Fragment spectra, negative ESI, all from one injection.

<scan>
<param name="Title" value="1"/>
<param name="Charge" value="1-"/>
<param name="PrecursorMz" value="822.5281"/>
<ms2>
<Peak m_z="168.043" int="47" annotation="C4H11NO4P-"/>
<Peak m_z="224.069" int="50" annotation="C7H15NO5P-"/>
<Peak m_z="239.202" int="575" annotation="C15H27O2-"/>
<Peak m_z="257.227" int="166" annotation="C19H29-"/>
<Peak m_z="301.217" int="999" annotation="C20H29O2-"/>
<Peak m_z="302.220" int="57"/>
<Peak m_z="464.278" int="114" annotation="C22H43NO7P-"/>
<Peak m_z="748.493" int="233" annotation="C42H71NO8P- (loss of C3H6O2)"/>
</ms2>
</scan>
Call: phosphatidylcholine; PC 15:1_20:5; C43H74NO8P; [M+CH3COO]-. Chain lengths come from the fragments; sn-positions and double-bond positions are open. tR 7.1 min. Energy setting: 30.

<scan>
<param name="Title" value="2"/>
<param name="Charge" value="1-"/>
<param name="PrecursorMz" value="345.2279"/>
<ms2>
<Peak m_z="59.014" int="999" annotation="C2H3O2-"/>
<Peak m_z="112.042" int="110"/>
<Peak m_z="195.213" int="109"/>
</ms2>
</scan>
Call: Ion formula C18H33O6-; adduct and structure open. tR 7.3 min. Energy setting: 30.

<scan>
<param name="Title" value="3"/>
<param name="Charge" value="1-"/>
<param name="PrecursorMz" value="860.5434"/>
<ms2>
<Peak m_z="168.043" int="68" annotation="C4H11NO4P-"/>
<Peak m_z="224.069" int="55" annotation="C7H15NO5P-"/>
<Peak m_z="257.227" int="178" annotation="C19H29-"/>
<Peak m_z="277.217" int="858" annotation="C18H29O2-"/>
<Peak m_z="278.220" int="44"/>
<Peak m_z="301.217" int="999" annotation="C20H29O2-"/>
<Peak m_z="302.220" int="53"/>
<Peak m_z="502.294" int="97" annotation="C25H45NO7P-"/>
<Peak m_z="786.508" int="256" annotation="C45H73NO8P- (loss of C3H6O2)"/>
</ms2>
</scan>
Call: Head-group and chain ions give phosphatidylcholine: PC 18:3_20:5, C46H76NO8P, [M+CH3COO]-. Chain lengths come from the fragments; sn-positions and double-bond positions are open. tR 7.1 min. Energy setting: 30.

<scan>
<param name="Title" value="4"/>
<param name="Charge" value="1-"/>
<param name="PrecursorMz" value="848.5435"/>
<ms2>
<Peak m_z="168.043" int="49" annotation="C4H11NO4P-"/>
<Peak m_z="257.227" int="81" annotation="C19H29-"/>
<Peak m_z="265.217" int="999" annotation="C17H29O2-"/>
<Peak m_z="266.220" int="60"/>
<Peak m_z="279.233" int="119" annotation="C18H31O2-"/>
<Peak m_z="301.217" int="456" annotation="C20H29O2-"/>
<Peak m_z="774.508" int="200" annotation="C44H73NO8P- (loss of C3H6O2)"/>
</ms2>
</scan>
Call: [M+CH3COO]- of PC 17:2_20:5, C45H76NO8P (rule-based lipid annotation). tR 7.1 min. Energy setting: 30.

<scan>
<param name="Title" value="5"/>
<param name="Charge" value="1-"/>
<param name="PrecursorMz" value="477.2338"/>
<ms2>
<Peak m_z="59.014" int="999" annotation="C2H3O2-"/>
<Peak m_z="73.030" int="191" annotation="C3H5O2-"/>
<Peak m_z="94.010" int="173"/>
<Peak m_z="97.066" int="406" annotation="C6H9O-"/>
<Peak m_z="99.046" int="170" annotation="C5H7O2-"/>
<Peak m_z="113.061" int="267" annotation="C6H9O2-"/>
<Peak m_z="209.116" int="180"/>
<Peak m_z="353.992" int="205"/>
<Peak m_z="394.021" int="220"/>
</ms2>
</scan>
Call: Ion formula C22H37O11-; adduct and structure open. tR 7.1 min. Energy setting: 30.

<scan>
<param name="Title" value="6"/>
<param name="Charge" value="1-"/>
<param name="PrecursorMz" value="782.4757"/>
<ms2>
<Peak m_z="140.012" int="72" annotation="C2H7NO4P-"/>
<Peak m_z="196.038" int="53" annotation="C5H11NO5P-"/>
<Peak m_z="203.181" int="43" annotation="C15H23-"/>
<Peak m_z="257.227" int="213" annotation="C19H29-"/>
<Peak m_z="301.217" int="999" annotation="C20H29O2-"/>
<Peak m_z="302.221" int="63"/>
<Peak m_z="498.263" int="69" annotation="C25H41NO7P-"/>
<Peak m_z="782.475" int="42" annotation="C45H69NO8P- (precursor)"/>
</ms2>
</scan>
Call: Level 3: PE 20:5_20:5 | C45H70NO8P | [M-H]-. tR 7.0 min. Energy setting: 30.

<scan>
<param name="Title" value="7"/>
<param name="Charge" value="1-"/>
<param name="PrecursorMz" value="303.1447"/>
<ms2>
<Peak m_z="57.034" int="216" annotation="C3H5O-"/>
<Peak m_z="59.014" int="999" annotation="C2H3O2-"/>
<Peak m_z="83.872" int="152"/>
<Peak m_z="87.009" int="321" annotation="C3H3O3-"/>
<Peak m_z="127.040" int="180" annotation="C6H7O3-"/>
<Peak m_z="277.048" int="175"/>
</ms2>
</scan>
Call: Ion formula C14H23O7-; adduct and structure open. tR 7.0 min. Energy setting: 30.

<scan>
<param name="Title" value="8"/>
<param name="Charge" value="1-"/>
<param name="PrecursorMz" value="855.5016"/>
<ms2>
<Peak m_z="95.057" int="57"/>
<Peak m_z="152.996" int="98" annotation="C3H6O5P-"/>
<Peak m_z="223.002" int="81" annotation="C6H8O7P-"/>
<Peak m_z="241.012" int="430" annotation="C6H10O8P-"/>
<Peak m_z="255.233" int="466" annotation="C16H31O2-"/>
<Peak m_z="257.226" int="50" annotation="C19H29-"/>
<Peak m_z="259.022" int="56" annotation="C6H12O9P-"/>
<Peak m_z="296.036" int="36"/>
<Peak m_z="297.038" int="49" annotation="C9H14O9P-"/>
<Peak m_z="301.217" int="369" annotation="C20H29O2-"/>
<Peak m_z="315.048" int="33"/>
<Peak m_z="391.226" int="173" annotation="C19H36O6P-"/>
<Peak m_z="553.281" int="181"/>
<Peak m_z="571.293" int="50"/>
<Peak m_z="855.503" int="999" annotation="C45H76O13P- (precursor)"/>
</ms2>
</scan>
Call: phosphatidylinositol; PI 16:0_20:5; C45H77O13P; [M-H]-. Double-bond positions are not determined. tR 7.4 min. Energy setting: 30.

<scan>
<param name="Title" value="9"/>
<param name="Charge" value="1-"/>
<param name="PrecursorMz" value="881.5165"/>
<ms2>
<Peak m_z="97.947" int="55"/>
<Peak m_z="152.996" int="117" annotation="C3H6O5P-"/>
<Peak m_z="223.001" int="100" annotation="C6H8O7P-"/>
<Peak m_z="241.012" int="414" annotation="C6H10O8P-"/>
<Peak m_z="257.227" int="71" annotation="C19H29-"/>
<Peak m_z="259.022" int="42" annotation="C6H12O9P-"/>
<Peak m_z="281.249" int="481" annotation="C18H33O2-"/>
<Peak m_z="282.252" int="34"/>
<Peak m_z="297.038" int="62" annotation="C9H14O9P-"/>
<Peak m_z="301.217" int="315" annotation="C20H29O2-"/>
<Peak m_z="315.049" int="25" annotation="C9H16O10P-"/>
<Peak m_z="417.242" int="158" annotation="C21H38O6P-"/>
<Peak m_z="579.294" int="174" annotation="C27H48O11P-"/>
<Peak m_z="597.308" int="43"/>
<Peak m_z="599.263" int="33" annotation="C29H44O11P-"/>
<Peak m_z="881.518" int="999" annotation="C47H78O13P- (precursor)"/>
</ms2>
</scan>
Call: Head-group and chain ions give phosphatidylinositol: PI 18:1_20:5, C47H79O13P, [M-H]-. Chain lengths come from the fragments; sn-positions and double-bond positions are open. tR 7.4 min. Energy setting: 30.

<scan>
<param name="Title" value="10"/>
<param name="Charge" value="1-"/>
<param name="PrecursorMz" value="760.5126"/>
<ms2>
<Peak m_z="199.170" int="169" annotation="C12H23O2-"/>
<Peak m_z="225.185" int="359" annotation="C14H25O2-"/>
<Peak m_z="253.217" int="999" annotation="C16H29O2-"/>
<Peak m_z="254.221" int="105"/>
<Peak m_z="269.249" int="109" annotation="C17H33O2-"/>
<Peak m_z="279.234" int="212"/>
<Peak m_z="293.213" int="200" annotation="C18H29O3-"/>
<Peak m_z="311.226" int="183" annotation="C21H29NO-•"/>
<Peak m_z="686.475" int="191" annotation="C37H69NO8P- (loss of C3H6O2)"/>
<Peak m_z="687.483" int="73"/>
</ms2>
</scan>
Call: [M+CH3COO]- of PC 30:2, C38H72NO8P (rule-based lipid annotation). tR 7.0 min. Energy setting: 30.

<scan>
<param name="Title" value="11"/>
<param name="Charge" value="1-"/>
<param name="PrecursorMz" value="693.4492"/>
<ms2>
<Peak m_z="110.986" int="129"/>
<Peak m_z="167.011" int="61" annotation="C4H8O5P-"/>
<Peak m_z="241.217" int="760" annotation="C15H29O2-"/>
<Peak m_z="257.228" int="170" annotation="C19H29-"/>
<Peak m_z="267.233" int="69"/>
<Peak m_z="275.203" int="130"/>
<Peak m_z="301.217" int="999" annotation="C20H29O2-"/>
<Peak m_z="409.238" int="105"/>
<Peak m_z="477.974" int="50"/>
<Peak m_z="577.496" int="46"/>
<Peak m_z="646.464" int="46"/>
</ms2>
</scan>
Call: [M-H]- of C39H67O8P. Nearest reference: *OCC(COP(=O)(O)OC)O* with * = 2 chains, 35:5 in total; the fit is partial. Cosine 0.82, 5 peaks. tR 7.2 min. Energy setting: 30.

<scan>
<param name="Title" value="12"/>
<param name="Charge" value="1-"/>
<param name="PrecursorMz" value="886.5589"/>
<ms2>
<Peak m_z="168.043" int="69" annotation="C4H11NO4P-"/>
<Peak m_z="224.069" int="54" annotation="C7H15NO5P-"/>
<Peak m_z="257.227" int="186" annotation="C19H29-"/>
<Peak m_z="301.217" int="999" annotation="C20H29O2-"/>
<Peak m_z="302.221" int="65"/>
<Peak m_z="303.233" int="783" annotation="C20H31O2-"/>
<Peak m_z="304.236" int="51"/>
<Peak m_z="528.309" int="95" annotation="C27H47NO7P-"/>
<Peak m_z="812.524" int="250" annotation="C47H75NO8P- (loss of C3H6O2)"/>
<Peak m_z="813.526" int="48"/>
</ms2>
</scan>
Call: [M+CH3COO]- of PC 20:4_20:5, C48H78NO8P (rule-based lipid annotation). tR 7.3 min. Energy setting: 30.

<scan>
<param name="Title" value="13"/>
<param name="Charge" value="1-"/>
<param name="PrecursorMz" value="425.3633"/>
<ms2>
<Peak m_z="59.014" int="999" annotation="C2H3O2-"/>
<Peak m_z="365.342" int="168" annotation="C24H45O2- (loss of C2H4O2)"/>
<Peak m_z="383.353" int="763" annotation="C24H47O3- (loss of C2H2O)"/>
<Peak m_z="425.364" int="507" annotation="C26H49O4- (precursor)"/>
</ms2>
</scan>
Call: Ion formula C26H49O4-; adduct and structure open. tR 7.3 min. Energy setting: 30.

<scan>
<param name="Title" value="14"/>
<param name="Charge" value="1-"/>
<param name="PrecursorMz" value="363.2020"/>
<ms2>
<Peak m_z="57.034" int="378" annotation="C3H5O-"/>
<Peak m_z="59.014" int="999" annotation="C2H3O2-"/>
<Peak m_z="99.046" int="385" annotation="C5H7O2-"/>
<Peak m_z="113.061" int="391" annotation="C6H9O2-"/>
<Peak m_z="129.039" int="272"/>
<Peak m_z="195.220" int="293"/>
</ms2>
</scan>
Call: Ion formula C17H31O8-; adduct and structure open. tR 6.9 min. Energy setting: 30.

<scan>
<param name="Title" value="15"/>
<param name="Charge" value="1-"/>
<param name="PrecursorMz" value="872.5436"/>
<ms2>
<Peak m_z="301.217" int="526" annotation="C20H29O2-"/>
<Peak m_z="303.233" int="999" annotation="C20H31O2-"/>
<Peak m_z="318.043" int="88"/>
<Peak m_z="537.253" int="89"/>
<Peak m_z="590.836" int="88"/>
<Peak m_z="688.725" int="94"/>
<Peak m_z="812.525" int="131" annotation="C47H75NO8P- (loss of C2H4O2)"/>
</ms2>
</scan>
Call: Head-group and chain ions give phosphatidylcholine: PC 20:4_20:5, C48H78NO8P, [M+HCOO]-. tR 7.3 min. Energy setting: 30.

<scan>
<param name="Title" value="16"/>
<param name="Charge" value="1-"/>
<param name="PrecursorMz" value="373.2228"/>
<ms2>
<Peak m_z="57.035" int="218" annotation="C3H5O-"/>
<Peak m_z="59.014" int="999" annotation="C2H3O2-"/>
<Peak m_z="73.029" int="281" annotation="C3H5O2-"/>
<Peak m_z="186.952" int="156"/>
</ms2>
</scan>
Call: Ion formula C19H33O7-; adduct and structure open. tR 7.1 min. Energy setting: 30.

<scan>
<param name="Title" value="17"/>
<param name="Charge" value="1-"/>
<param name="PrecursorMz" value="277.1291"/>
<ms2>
<Peak m_z="59.014" int="999" annotation="C2H3O2-"/>
<Peak m_z="90.064" int="331"/>
<Peak m_z="121.154" int="310"/>
<Peak m_z="193.892" int="354"/>
<Peak m_z="217.109" int="541" annotation="C10H17O5- (loss of C2H4O2)"/>
</ms2>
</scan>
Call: Ion formula C12H21O7-; adduct and structure open. tR 7.1 min. Energy setting: 30.

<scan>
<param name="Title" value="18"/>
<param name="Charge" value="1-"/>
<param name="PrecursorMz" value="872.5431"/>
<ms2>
<Peak m_z="168.043" int="92" annotation="C4H11NO4P-"/>
<Peak m_z="224.069" int="75" annotation="C7H15NO5P-"/>
<Peak m_z="245.227" int="72" annotation="C18H29-"/>
<Peak m_z="257.227" int="154" annotation="C19H29-"/>
<Peak m_z="287.202" int="162" annotation="C19H27O2-"/>
<Peak m_z="289.217" int="999" annotation="C19H29O2-"/>
<Peak m_z="290.220" int="61"/>
<Peak m_z="301.217" int="836" annotation="C20H29O2-"/>
<Peak m_z="302.221" int="56"/>
<Peak m_z="303.233" int="197" annotation="C20H31O2-"/>
<Peak m_z="514.294" int="70" annotation="C26H45NO7P-"/>
<Peak m_z="526.293" int="58" annotation="C27H45NO7P-"/>
<Peak m_z="798.508" int="275" annotation="C46H73NO8P- (loss of C3H6O2)"/>
<Peak m_z="799.510" int="45"/>
</ms2>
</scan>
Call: PC 19:4_20:5, C47H76NO8P, [M+CH3COO]-; phosphatidylcholine by its class-specific fragments. Chain lengths come from the fragments; sn-positions and double-bond positions are open. tR 6.9 min. Energy setting: 30.

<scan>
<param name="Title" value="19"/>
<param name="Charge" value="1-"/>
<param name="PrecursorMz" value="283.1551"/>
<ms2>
<Peak m_z="83.050" int="999" annotation="C5H7O-"/>
<Peak m_z="99.045" int="486" annotation="C5H7O2-"/>
<Peak m_z="201.025" int="582"/>
<Peak m_z="283.157" int="536" annotation="C15H23O5- (precursor)"/>
</ms2>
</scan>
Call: Ion formula C15H23O5-; adduct and structure open. tR 7.2 min. Energy setting: 30.

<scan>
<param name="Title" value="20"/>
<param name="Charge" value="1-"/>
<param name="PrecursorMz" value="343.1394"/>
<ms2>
<Peak m_z="57.035" int="206" annotation="C3H5O-"/>
<Peak m_z="59.014" int="999" annotation="C2H3O2-"/>
<Peak m_z="87.009" int="273" annotation="C3H3O3-"/>
<Peak m_z="192.206" int="212"/>
<Peak m_z="304.243" int="230"/>
</ms2>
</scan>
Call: Ion formula C16H23O8-; adduct and structure open. tR 7.0 min. Energy setting: 30.

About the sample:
Organism or sample type: Caenorhabditis elegans
Mass spectrometer: Thermo Orbitrap ID-X Tribrid
Study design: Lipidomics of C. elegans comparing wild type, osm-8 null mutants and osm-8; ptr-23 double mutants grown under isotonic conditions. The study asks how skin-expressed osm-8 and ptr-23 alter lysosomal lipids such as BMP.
Run details: material: whole worms (day 1 adults); time: day 1 adult; medium: NGM plates with OP50, 51 mM NaCl; genotype: osm-8(dr170) ptr-23(dr180) double mutant; method: negative mode lipidomics, C18
Title: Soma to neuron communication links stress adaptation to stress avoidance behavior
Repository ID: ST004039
